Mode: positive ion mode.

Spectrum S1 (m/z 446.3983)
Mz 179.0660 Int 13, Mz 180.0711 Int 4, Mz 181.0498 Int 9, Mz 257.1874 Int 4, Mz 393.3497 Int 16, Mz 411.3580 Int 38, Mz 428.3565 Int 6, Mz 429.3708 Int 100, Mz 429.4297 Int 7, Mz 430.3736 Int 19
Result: Ion formula C29H52NO2+; adduct and structure open. Likely class: Steroids and steroid derivatives. (p = 0.98). Retention time: 15.3 min.
Annotated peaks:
393.3497 C29H45+ (loss of 2 H2O + NH3)
411.3580 C29H47O+ (loss of H2O + NH3)
429.3708 C29H49O2+ (loss of NH3)

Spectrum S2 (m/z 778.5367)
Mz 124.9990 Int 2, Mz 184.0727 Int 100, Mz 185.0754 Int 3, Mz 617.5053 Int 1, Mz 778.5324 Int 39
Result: C44H77NO8P+; most likely C44H76NO8P as [M+H]+. No structure assigned. Likely class: Glycerophospholipids. (p = 0.96). Retention time: 15.4 min.
Annotated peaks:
184.0727 C5H15NO4P+
778.5324 C44H77NO8P+ (precursor)

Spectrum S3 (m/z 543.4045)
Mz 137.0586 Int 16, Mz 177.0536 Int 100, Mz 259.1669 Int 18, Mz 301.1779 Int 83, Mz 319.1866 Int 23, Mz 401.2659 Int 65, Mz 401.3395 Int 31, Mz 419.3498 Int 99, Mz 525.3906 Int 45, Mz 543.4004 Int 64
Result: Ion formula probably C34H55O5+. (p = 0.82). Retention time: 15.4 min.
Annotated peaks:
137.0586 C8H9O2+
177.0536 C10H9O3+
259.1669 C17H23O2+
301.1779 C19H25O3+
401.2659 C25H37O4+
401.3395 C27H45O2+
419.3498 C27H47O3+
525.3906 C34H53O4+ (loss of H2O)
543.4004 C34H55O5+ (precursor)

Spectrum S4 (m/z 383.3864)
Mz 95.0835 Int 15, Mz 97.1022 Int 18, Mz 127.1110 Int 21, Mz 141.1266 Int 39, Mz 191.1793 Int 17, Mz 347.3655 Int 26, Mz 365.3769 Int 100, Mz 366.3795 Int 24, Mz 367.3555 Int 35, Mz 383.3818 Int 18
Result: Ion formula probably C25H51O2+. (p = 0.57). Retention time: 15.5 min.
Possible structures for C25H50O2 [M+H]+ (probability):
13% Lepidiumsesterterpenol, CCC(C)CC=CC(C)C(O)CCC(C)CCCC(C)CCCC(C)(C)O
87% not listed
Annotated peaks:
127.1110 C8H15O+
141.1266 C9H17O+
191.1793 C14H23+
347.3655 C25H47+ (loss of 2 H2O)
365.3769 C25H49O+ (loss of H2O)
367.3555 C24H47O2+ (loss of CH4)
383.3818 C25H51O2+ (precursor)

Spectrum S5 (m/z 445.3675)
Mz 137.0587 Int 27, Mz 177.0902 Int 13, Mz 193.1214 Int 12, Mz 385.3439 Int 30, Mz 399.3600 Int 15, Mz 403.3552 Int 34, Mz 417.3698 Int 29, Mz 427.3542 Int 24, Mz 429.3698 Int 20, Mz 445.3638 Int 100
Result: Ion formula C29H49O3+; adduct and structure open. Likely class: Prenol lipids. (p = 0.97). Retention time: 15.5 min.
Annotated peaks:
137.0587 C8H9O2+
177.0902 C11H13O2+
193.1214 C12H17O2+
385.3439 C27H45O+ (loss of C2H4O2)
399.3600 C28H47O+ (loss of CH2O2)
403.3552 C27H47O2+ (loss of C2H2O)
417.3698 C28H49O2+ (loss of CO)
427.3542 C29H47O2+ (loss of H2O)
445.3638 C29H49O3+ (precursor)

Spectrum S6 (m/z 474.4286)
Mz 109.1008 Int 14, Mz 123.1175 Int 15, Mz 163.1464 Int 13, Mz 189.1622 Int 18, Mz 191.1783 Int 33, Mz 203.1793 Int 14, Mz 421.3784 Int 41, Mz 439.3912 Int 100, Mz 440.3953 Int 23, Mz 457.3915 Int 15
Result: C31H56NO2+; most likely C31H52O2 as [M+NH4]+. No structure assigned. (p = 0.98). Retention time: 15.6 min.
Annotated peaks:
109.1008 C8H13+
163.1464 C12H19+
189.1622 C14H21+
191.1783 C14H23+
203.1793 C15H23+
439.3912 C31H51O+ (loss of H2O + NH3)

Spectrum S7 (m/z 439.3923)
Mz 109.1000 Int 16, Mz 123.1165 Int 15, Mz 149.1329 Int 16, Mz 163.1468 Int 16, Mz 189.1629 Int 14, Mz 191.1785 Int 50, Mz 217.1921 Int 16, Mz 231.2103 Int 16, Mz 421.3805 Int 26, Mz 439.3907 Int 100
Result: Ion formula C31H51O+; adduct and structure open. Likely class: Prenol lipids. (p = 1.00) May be an in-source fragment of S6. Retention time: 15.6 min.
Annotated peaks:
109.1000 C8H13+
123.1165 C9H15+
163.1468 C12H19+
189.1629 C14H21+
191.1785 C14H23+
231.2103 C17H27+
421.3805 C31H49+ (loss of H2O)
439.3907 C31H51O+ (precursor)

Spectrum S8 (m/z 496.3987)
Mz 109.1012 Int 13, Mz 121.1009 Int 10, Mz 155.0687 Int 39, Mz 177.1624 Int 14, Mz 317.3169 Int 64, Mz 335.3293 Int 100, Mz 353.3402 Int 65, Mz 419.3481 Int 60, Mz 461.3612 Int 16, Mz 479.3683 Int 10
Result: C29H54NO5+; most likely C29H50O5 as [M+NH4]+. No structure assigned. (p = 0.99). Retention time: 15.6 min.
Annotated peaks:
109.1012 C8H13+
155.0687 C8H11O3+
177.1624 C13H21+
335.3293 C23H43O+
353.3402 C23H45O2+
419.3481 C27H47O3+ (loss of C2H7NO2)
461.3612 C29H49O4+ (loss of H2O + NH3)
479.3683 C29H51O5+ (loss of NH3)

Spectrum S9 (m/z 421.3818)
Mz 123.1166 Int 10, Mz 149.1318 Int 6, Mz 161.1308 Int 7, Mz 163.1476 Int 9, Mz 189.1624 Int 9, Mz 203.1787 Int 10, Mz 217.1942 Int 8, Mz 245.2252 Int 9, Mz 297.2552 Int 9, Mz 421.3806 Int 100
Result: Ion formula C31H49+; adduct and structure open. (p = 0.93). Retention time: 15.6 min.
Annotated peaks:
123.1166 C9H15+
149.1318 C11H17+
163.1476 C12H19+
189.1624 C14H21+
203.1787 C15H23+
217.1942 C16H25+
245.2252 C18H29+
297.2552 C22H33+
421.3806 C31H49+ (precursor)

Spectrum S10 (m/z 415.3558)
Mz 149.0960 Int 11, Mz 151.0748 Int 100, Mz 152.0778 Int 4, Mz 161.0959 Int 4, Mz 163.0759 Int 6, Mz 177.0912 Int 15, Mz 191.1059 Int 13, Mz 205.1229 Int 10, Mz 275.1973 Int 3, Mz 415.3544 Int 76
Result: Ion formula C28H47O2+; adduct and structure open. (p = 0.99). Retention time: 15.6 min.
Annotated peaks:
149.0960 C10H13O+
151.0748 C9H11O2+
191.1059 C12H15O2+
415.3544 C28H47O2+ (precursor)

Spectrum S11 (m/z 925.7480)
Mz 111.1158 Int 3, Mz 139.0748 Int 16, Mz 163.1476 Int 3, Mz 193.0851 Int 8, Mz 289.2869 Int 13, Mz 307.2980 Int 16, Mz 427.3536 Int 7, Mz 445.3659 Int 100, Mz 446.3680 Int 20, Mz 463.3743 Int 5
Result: Ion formula C58H101O8+; adduct and structure open. (p = 0.90). Retention time: 15.7 min.
Annotated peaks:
139.0748 C8H11O2+
193.0851 C11H13O3+
289.2869 C21H37+
307.2980 C21H39O+
427.3536 C29H47O2+
445.3659 C29H49O3+
463.3743 C29H51O4+

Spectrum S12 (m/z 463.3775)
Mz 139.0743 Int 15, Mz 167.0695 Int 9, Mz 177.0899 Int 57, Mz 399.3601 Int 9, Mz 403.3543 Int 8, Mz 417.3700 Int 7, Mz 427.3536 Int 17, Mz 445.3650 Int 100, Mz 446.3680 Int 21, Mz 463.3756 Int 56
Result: Ion formula C29H51O4+; adduct and structure open. (p = 1.00). Retention time: 15.7 min.
Annotated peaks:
139.0743 C8H11O2+
167.0695 C9H11O3+
177.0899 C11H13O2+
399.3601 C28H47O+ (loss of CH2O2 + H2O)
403.3543 C27H47O2+ (loss of C2H4O2)
417.3700 C28H49O2+ (loss of CH2O2)
427.3536 C29H47O2+ (loss of 2 H2O)
445.3650 C29H49O3+ (loss of H2O)
463.3756 C29H51O4+ (precursor)

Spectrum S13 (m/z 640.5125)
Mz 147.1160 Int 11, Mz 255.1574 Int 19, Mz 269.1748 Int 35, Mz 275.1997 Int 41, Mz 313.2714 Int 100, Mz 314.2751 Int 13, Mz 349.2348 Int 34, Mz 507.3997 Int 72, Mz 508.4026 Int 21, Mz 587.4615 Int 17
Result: Ion formula C37H70NO7+; adduct and structure open. (p = 0.97). Retention time: 15.7 min.
Annotated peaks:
147.1160 C11H15+
255.1574 C14H23O4+
269.1748 C18H23NO+•
275.1997 C18H27O2+
313.2714 C19H37O3+
349.2348 C21H33O4+
507.3997 C31H55O5+
587.4615 C37H63O5+ (loss of 2 H2O + NH3)

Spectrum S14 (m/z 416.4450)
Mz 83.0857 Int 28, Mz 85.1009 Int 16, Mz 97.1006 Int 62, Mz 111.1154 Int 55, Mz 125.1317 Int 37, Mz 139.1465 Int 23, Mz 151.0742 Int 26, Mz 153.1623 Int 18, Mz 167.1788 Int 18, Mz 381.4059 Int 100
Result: C26H58NO2+; most likely C26H54O2 as [M+NH4]+. No structure assigned. Likely class: Fatty Acyls. (p = 0.95). Retention time: 15.9 min.
Annotated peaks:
83.0857 C6H11+
85.1009 C6H13+
97.1006 C7H13+
111.1154 C8H15+
125.1317 C9H17+
139.1465 C10H19+
153.1623 C11H21+
167.1788 C12H23+
381.4059 C26H53O+ (loss of H2O + NH3)

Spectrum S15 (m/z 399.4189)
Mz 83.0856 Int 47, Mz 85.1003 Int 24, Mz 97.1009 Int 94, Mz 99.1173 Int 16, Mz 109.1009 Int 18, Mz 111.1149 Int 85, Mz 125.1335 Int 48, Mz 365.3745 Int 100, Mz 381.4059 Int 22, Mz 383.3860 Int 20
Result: C26H55O2+; most likely C26H54O2 as [M+H]+. No structure assigned. Likely class: Fatty Acyls. (p = 0.91). Retention time: 15.9 min.
Possible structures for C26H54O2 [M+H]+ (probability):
7% hexacosane-1,14-diol, CCCCCCCCCCCCC(O)CCCCCCCCCCCCCO
6% hexacosane-1,13-diol, CCCCCCCCCCCCCC(O)CCCCCCCCCCCCO
5% CCCCCCCCCCCCCCC(O)CCCCCCCCCCCO
4% hexacosane-1,16-diol, CCCCCCCCCCC(O)CCCCCCCCCCCCCCCO
4% 1,26-Hexacosanediol, OCCCCCCCCCCCCCCCCCCCCCCCCCCO
74% not listed
Annotated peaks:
83.0856 C6H11+
85.1003 C6H13+
97.1009 C7H13+
109.1009 C8H13+
365.3745 C25H49O+ (loss of CH6O)
381.4059 C26H53O+ (loss of H2O)
383.3860 C25H51O2+ (loss of CH4)

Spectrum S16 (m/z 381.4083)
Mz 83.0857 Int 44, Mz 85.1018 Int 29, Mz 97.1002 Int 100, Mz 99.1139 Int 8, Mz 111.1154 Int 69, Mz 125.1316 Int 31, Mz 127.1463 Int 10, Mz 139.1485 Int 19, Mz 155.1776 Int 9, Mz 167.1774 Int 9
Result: Ion formula C26H53O+; adduct and structure open. Another ion of the same compound would help confirm this. (p = 0.96). Retention time: 15.9 min.
Annotated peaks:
83.0857 C6H11+
97.1002 C7H13+
111.1154 C8H15+
125.1316 C9H17+
155.1776 C11H23+

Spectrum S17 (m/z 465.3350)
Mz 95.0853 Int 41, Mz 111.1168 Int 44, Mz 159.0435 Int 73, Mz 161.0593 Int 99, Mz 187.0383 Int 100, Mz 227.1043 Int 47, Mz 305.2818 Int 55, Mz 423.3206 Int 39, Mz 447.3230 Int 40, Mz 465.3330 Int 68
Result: Formula only (level 4): ion C31H45O3+; adduct uncertain. Retention time: 15.9 min.
Annotated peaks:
95.0853 C7H11+
111.1168 C8H15+
159.0435 C10H7O2+
161.0593 C10H9O2+
187.0383 C11H7O3+
227.1043 C15H15O2+
305.2818 C21H37O+
447.3230 C31H43O2+ (loss of H2O)
465.3330 C31H45O3+ (precursor)

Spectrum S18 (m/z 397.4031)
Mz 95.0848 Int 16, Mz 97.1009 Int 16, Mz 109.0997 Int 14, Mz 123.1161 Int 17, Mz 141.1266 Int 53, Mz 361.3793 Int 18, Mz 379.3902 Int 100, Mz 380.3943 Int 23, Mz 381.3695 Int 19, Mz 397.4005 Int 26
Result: Ion formula C26H53O2+; adduct and structure open. Likely class: Fatty Acyls. (p = 0.99). Retention time: 16.1 min.
Annotated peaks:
95.0848 C7H11+
97.1009 C7H13+
109.0997 C8H13+
123.1161 C9H15+
141.1266 C9H17O+
361.3793 C26H49+ (loss of 2 H2O)
379.3902 C26H51O+ (loss of H2O)
381.3695 C25H49O2+ (loss of CH4)
397.4005 C26H53O2+ (precursor)

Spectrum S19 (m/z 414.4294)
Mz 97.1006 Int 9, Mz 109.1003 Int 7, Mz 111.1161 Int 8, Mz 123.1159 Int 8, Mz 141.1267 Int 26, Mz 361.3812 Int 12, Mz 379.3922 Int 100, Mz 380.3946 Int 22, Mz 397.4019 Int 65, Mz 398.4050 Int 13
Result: C26H56NO2+; most likely C26H52O2 as [M+NH4]+. No structure assigned. Likely class: Fatty Acyls. (p = 0.98). Retention time: 16.1 min.
Annotated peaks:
97.1006 C7H13+
109.1003 C8H13+
111.1161 C8H15+
123.1159 C9H15+
141.1267 C9H17O+
361.3812 C26H49+ (loss of 2 H2O + NH3)
379.3922 C26H51O+ (loss of H2O + NH3)
397.4019 C26H53O2+ (loss of NH3)

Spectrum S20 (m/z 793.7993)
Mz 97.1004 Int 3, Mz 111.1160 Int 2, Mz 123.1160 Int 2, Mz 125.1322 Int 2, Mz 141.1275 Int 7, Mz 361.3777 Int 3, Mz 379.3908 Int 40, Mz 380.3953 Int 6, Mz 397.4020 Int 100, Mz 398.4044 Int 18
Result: Ion formula C52H105O4+; adduct and structure open. Likely class: Fatty Acyls. (p = 0.94). Retention time: 16.1 min.
Annotated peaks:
141.1275 C9H17O+
379.3908 C26H51O+
397.4020 C26H53O2+

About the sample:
Organism or sample type: Euphorbia amygdaloides
Acquired on: Maxis II q-TOF
Preparation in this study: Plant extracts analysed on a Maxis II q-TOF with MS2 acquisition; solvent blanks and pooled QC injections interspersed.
Data set: Various plant parts
